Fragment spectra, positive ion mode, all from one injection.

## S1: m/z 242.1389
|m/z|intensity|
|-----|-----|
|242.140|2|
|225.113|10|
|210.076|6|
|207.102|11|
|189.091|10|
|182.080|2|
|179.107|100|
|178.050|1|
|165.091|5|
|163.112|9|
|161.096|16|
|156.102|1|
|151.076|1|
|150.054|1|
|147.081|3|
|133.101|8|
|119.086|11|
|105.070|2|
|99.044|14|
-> Ion formula C12H20NO4+; adduct and structure open. Eluted at 5.6 min.
Peaks:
  m/z 99.044 C5H7O2+
  m/z 119.086 C9H11+
  m/z 133.101 C10H13+
  m/z 161.096 C11H13O+ (loss of CH7NO3)
  m/z 163.112 C11H15O+ (loss of CH5NO3)
  m/z 165.091 C10H13O2+ (loss of C2H7NO2)
  m/z 179.107 C11H15O2+ (loss of CH5NO2)
  m/z 189.091 C12H13O2+ (loss of 2 H2O + NH3)
  m/z 207.102 C12H15O3+ (loss of H2O + NH3)
  m/z 225.113 C12H17O4+ (loss of NH3)
  m/z 242.140 C12H20NO4+ (precursor)

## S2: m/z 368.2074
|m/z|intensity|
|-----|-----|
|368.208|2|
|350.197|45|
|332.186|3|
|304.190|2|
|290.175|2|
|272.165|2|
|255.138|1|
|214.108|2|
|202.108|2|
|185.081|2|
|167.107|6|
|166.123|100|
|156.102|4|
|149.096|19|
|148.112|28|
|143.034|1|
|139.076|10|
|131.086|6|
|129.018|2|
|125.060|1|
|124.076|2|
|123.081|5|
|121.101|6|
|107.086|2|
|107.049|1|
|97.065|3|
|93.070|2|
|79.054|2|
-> Likely formula C19H29NO6 ([M+H]+, ion C19H30NO6+). Eluted at 5.6 min.
Peaks:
  m/z 121.101 C9H13+
  m/z 123.081 C8H11O+
  m/z 139.076 C8H11O2+
  m/z 148.112 C10H14N+
  m/z 149.096 C10H13O+
  m/z 156.102 C8H14NO2+
  m/z 166.123 C10H16NO+
  m/z 167.107 C10H15O2+
  m/z 350.197 C19H28NO5+ (loss of H2O)
  m/z 368.208 C19H30NO6+ (precursor)

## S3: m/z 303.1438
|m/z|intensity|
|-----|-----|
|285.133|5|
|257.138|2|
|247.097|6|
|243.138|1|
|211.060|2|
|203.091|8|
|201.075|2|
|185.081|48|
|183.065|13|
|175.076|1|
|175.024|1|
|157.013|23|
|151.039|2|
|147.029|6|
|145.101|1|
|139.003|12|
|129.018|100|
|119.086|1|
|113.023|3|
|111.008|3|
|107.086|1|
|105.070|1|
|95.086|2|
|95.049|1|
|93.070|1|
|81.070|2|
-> Ion formula C14H23O7+; adduct and structure open. Likely class: Carboxylic acids and derivatives. Eluted at 5.6 min.
Peaks:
  m/z 129.018 C5H5O4+
  m/z 147.029 C5H7O5+
  m/z 157.013 C6H5O5+
  m/z 183.065 C9H11O4+
  m/z 185.081 C9H13O4+
  m/z 203.091 C9H15O5+
  m/z 285.133 C14H21O6+ (loss of H2O)

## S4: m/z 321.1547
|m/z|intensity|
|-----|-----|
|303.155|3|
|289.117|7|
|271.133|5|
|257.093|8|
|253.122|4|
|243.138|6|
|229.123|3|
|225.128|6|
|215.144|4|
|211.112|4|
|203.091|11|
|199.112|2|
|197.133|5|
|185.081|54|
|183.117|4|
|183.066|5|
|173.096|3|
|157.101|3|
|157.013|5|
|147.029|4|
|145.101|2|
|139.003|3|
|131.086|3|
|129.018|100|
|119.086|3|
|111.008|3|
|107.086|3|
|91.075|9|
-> Likely formula C14H24O8 ([M+H]+, ion C14H25O8+). Likely class: Carboxylic acids and derivatives. Eluted at 5.7 min.
Peaks:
  m/z 91.075 C4H11O2+
  m/z 129.018 C5H5O4+
  m/z 147.029 C5H7O5+
  m/z 157.013 C6H5O5+
  m/z 185.081 C9H13O4+
  m/z 203.091 C9H15O5+

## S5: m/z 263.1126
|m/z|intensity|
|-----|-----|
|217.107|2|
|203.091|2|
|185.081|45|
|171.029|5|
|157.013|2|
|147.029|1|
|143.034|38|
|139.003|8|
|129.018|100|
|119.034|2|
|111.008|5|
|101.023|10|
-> Likely formula C11H18O7 ([M+H]+, ion C11H19O7+). Likely class: Carboxylic acids and derivatives. Eluted at 5.7 min.
Peaks:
  m/z 101.023 C4H5O3+
  m/z 111.008 C5H3O3+
  m/z 129.018 C5H5O4+
  m/z 143.034 C6H7O4+
  m/z 185.081 C9H13O4+ (loss of C2H6O3)
Structure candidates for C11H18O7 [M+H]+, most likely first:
  CCCCOC(=O)CC(O)(CC(=O)OC)C(=O)O (in silico): 0.05
  CCCCOC(=O)CC(O)(CC(=O)O)C(=O)OC (in silico): 0.04
  CCCOC(=O)CC(O)(CC(=O)OC)C(=O)OC: 0.03
  something else: 0.88

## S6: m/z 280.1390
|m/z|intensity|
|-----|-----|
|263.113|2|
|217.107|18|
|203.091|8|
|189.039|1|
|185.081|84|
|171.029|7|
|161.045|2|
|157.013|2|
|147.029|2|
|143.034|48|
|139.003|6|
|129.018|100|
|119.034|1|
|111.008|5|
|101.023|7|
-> Likely formula C11H18O7 ([M+NH4]+, ion C11H22NO7+). Likely class: Carboxylic acids and derivatives. Eluted at 5.7 min.
Peaks:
  m/z 101.023 C4H5O3+
  m/z 111.008 C5H3O3+
  m/z 129.018 C5H5O4+
  m/z 143.034 C6H7O4+
  m/z 185.081 C9H13O4+ (loss of C2H9NO3)
  m/z 203.091 C9H15O5+ (loss of C2H7NO2)
  m/z 217.107 C10H17O5+ (loss of CH5NO2)
Structure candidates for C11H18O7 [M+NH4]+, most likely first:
  CCCCOC(=O)CC(O)(CC(=O)OC)C(=O)O (in silico): 0.07
  CCCCOC(=O)CC(O)(CC(=O)O)C(=O)OC (in silico): 0.06
  something else: 0.87

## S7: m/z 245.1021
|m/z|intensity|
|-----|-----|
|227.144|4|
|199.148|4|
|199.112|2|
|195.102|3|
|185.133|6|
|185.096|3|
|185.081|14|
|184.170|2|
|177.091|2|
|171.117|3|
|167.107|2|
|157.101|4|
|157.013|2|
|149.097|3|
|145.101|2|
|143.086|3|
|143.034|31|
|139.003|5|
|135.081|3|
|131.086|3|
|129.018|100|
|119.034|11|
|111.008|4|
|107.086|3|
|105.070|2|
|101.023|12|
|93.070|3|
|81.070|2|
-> Ion formula C11H17O6+; adduct and structure open. Likely class: Carboxylic acids and derivatives. Eluted at 5.7 min.
Peaks:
  m/z 101.023 C4H5O3+
  m/z 111.008 C5H3O3+
  m/z 119.034 C4H7O4+
  m/z 129.018 C5H5O4+
  m/z 143.034 C6H7O4+
  m/z 185.081 C9H13O4+ (loss of C2H4O2)

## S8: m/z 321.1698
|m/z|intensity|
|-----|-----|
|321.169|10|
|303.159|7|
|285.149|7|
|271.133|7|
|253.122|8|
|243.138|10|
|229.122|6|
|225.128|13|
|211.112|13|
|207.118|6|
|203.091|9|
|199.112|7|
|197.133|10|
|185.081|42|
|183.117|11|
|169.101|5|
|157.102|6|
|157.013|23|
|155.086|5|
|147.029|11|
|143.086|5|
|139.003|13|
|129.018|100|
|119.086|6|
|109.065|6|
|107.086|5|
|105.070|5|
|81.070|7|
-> Ion formula C18H25O5+; adduct and structure open. Eluted at 5.7 min.
Peaks:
  m/z 81.070 C6H9+
  m/z 105.070 C8H9+
  m/z 107.086 C8H11+
  m/z 109.065 C7H9O+
  m/z 119.086 C9H11+
  m/z 129.018 C5H5O4+
  m/z 143.086 C11H11+
  m/z 147.029 C5H7O5+
  m/z 155.086 C12H11+
  m/z 157.013 C6H5O5+
  m/z 157.102 C12H13+
  m/z 169.101 C13H13+
  m/z 183.117 C14H15+
  m/z 185.081 C9H13O4+
  m/z 197.133 C15H17+
  m/z 199.112 C14H15O+
  m/z 203.091 C9H15O5+
  m/z 207.118 C16H15+
  m/z 211.112 C15H15O+
  m/z 225.128 C16H17O+ (loss of C2H8O4)
  m/z 229.122 C15H17O2+ (loss of C3H8O3)
  m/z 243.138 C16H19O2+ (loss of C2H6O3)
  m/z 253.122 C17H17O2+ (loss of CH8O3)
  m/z 271.133 C17H19O3+ (loss of CH6O2)
  m/z 285.149 C18H21O3+ (loss of 2 H2O)
  m/z 303.159 C18H23O4+ (loss of H2O)
  m/z 321.169 C18H25O5+ (precursor)

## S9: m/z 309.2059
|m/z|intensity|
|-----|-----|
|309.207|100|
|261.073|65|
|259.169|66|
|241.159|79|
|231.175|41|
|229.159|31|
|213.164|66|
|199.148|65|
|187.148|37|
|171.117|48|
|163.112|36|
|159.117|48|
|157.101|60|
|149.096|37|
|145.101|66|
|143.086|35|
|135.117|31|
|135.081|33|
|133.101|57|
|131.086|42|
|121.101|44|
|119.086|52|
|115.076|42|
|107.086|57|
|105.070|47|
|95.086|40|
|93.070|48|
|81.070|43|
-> Ion formula C18H29O4+; adduct and structure open. Eluted at 5.7 min.
Peaks:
  m/z 81.070 C6H9+
  m/z 93.070 C7H9+
  m/z 95.086 C7H11+
  m/z 105.070 C8H9+
  m/z 107.086 C8H11+
  m/z 115.076 C6H11O2+
  m/z 119.086 C9H11+
  m/z 121.101 C9H13+
  m/z 133.101 C10H13+
  m/z 135.081 C9H11O+
  m/z 135.117 C10H15+
  m/z 143.086 C11H11+
  m/z 149.096 C10H13O+
  m/z 157.101 C12H13+
  m/z 159.117 C12H15+
  m/z 163.112 C11H15O+
  m/z 187.148 C14H19+
  m/z 199.148 C15H19+
  m/z 213.164 C16H21+ (loss of C2H8O4)
  m/z 229.159 C16H21O+ (loss of C2H8O3)
  m/z 231.175 C16H23O+ (loss of C2H6O3)
  m/z 241.159 C17H21O+ (loss of CH8O3)
  m/z 259.169 C17H23O2+ (loss of CH6O2)
  m/z 309.207 C18H29O4+ (precursor)

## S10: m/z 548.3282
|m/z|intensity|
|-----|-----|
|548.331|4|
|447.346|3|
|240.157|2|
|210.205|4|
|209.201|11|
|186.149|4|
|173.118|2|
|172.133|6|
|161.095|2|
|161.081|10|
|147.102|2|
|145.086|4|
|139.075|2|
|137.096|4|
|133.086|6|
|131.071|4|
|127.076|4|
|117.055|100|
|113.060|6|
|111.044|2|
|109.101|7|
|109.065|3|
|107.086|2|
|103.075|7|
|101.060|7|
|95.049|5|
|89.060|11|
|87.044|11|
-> Likely formula C23H46O13 ([M+NH4]+, ion C23H50NO13+). Eluted at 5.8 min.
Peaks:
  m/z 87.044 C4H7O2+
  m/z 89.060 C4H9O2+
  m/z 95.049 C6H7O+
  m/z 101.060 C5H9O2+
  m/z 103.075 C5H11O2+
  m/z 109.101 C8H13+
  m/z 113.060 C6H9O2+
  m/z 117.055 C5H9O3+
  m/z 127.076 C7H11O2+
  m/z 133.086 C6H13O3+
  m/z 161.081 C7H13O4+
  m/z 172.133 C9H18NO2+
  m/z 186.149 C10H20NO2+
  m/z 548.331 C23H50NO13+ (precursor)
Structure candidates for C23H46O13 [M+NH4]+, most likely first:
  COC(=O)COCCOCCOCCOCCOCCOCCOCCOCCOCCOCCO: 0.41
  something else: 0.59

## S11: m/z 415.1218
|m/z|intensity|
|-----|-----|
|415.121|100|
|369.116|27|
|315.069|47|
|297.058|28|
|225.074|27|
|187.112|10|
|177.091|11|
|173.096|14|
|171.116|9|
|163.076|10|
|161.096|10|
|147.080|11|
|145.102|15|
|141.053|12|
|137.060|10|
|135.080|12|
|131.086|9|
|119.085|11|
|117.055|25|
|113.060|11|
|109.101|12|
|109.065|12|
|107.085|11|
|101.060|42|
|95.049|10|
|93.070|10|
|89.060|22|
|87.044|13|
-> Likely formula C16H24O11 ([M+Na]+, ion C16H24NaO11+). Eluted at 5.8 min.
Peaks:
  m/z 87.044 C4H7O2+
  m/z 89.060 C4H9O2+
  m/z 93.070 C7H9+
  m/z 95.049 C6H7O+
  m/z 101.060 C5H9O2+
  m/z 107.085 C8H11+
  m/z 109.065 C7H9O+
  m/z 109.101 C8H13+
  m/z 113.060 C6H9O2+
  m/z 117.055 C5H9O3+
  m/z 119.085 C9H11+
  m/z 135.080 C9H11O+
  m/z 137.060 C8H9O2+
  m/z 141.053 C5H10NaO3+
  m/z 147.080 C10H11O+
  m/z 161.096 C11H13O+
  m/z 163.076 C10H11O2+
  m/z 171.116 C13H15+
  m/z 173.096 C12H13O+
  m/z 177.091 C11H13O2+
  m/z 187.112 C13H15O+
  m/z 225.074 C9H14NaO5+
  m/z 297.058 C11H14NaO8+
  m/z 315.069 C11H16NaO9+
  m/z 369.116 C15H22NaO9+ (loss of CH2O2)
  m/z 415.121 C16H24NaO11+ (precursor)

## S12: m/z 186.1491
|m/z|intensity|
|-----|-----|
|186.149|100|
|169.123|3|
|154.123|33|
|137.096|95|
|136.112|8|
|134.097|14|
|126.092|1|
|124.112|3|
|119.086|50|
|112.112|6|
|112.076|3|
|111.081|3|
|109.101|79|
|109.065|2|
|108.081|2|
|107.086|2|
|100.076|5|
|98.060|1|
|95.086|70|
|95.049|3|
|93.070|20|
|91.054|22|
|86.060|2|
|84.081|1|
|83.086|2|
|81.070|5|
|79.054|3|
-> Ion formula C10H20NO2+; adduct and structure open. Eluted at 5.8 min.
Peaks:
  m/z 81.070 C6H9+
  m/z 91.054 C7H7+ (loss of C3H13NO2)
  m/z 93.070 C7H9+ (loss of C3H11NO2)
  m/z 95.086 C7H11+ (loss of C3H9NO2)
  m/z 100.076 C5H10NO+ (loss of C5H10O)
  m/z 109.101 C8H13+ (loss of C2H7NO2)
  m/z 112.112 C7H14N+ (loss of C3H6O2)
  m/z 119.086 C9H11+ (loss of CH9NO2)
  m/z 134.097 C9H12N+ (loss of CH8O2)
  m/z 136.112 C9H14N+ (loss of CH6O2)
  m/z 137.096 C9H13O+ (loss of CH7NO)
  m/z 154.123 C9H16NO+ (loss of CH4O)
  m/z 186.149 C10H20NO2+ (precursor)

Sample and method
Source given for the study: environmental samples
Acquired on: Q Exactive
Extract: solid-phase extraction (PPL)
Material: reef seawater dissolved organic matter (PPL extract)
Setting: coral reef, Moorea
Title: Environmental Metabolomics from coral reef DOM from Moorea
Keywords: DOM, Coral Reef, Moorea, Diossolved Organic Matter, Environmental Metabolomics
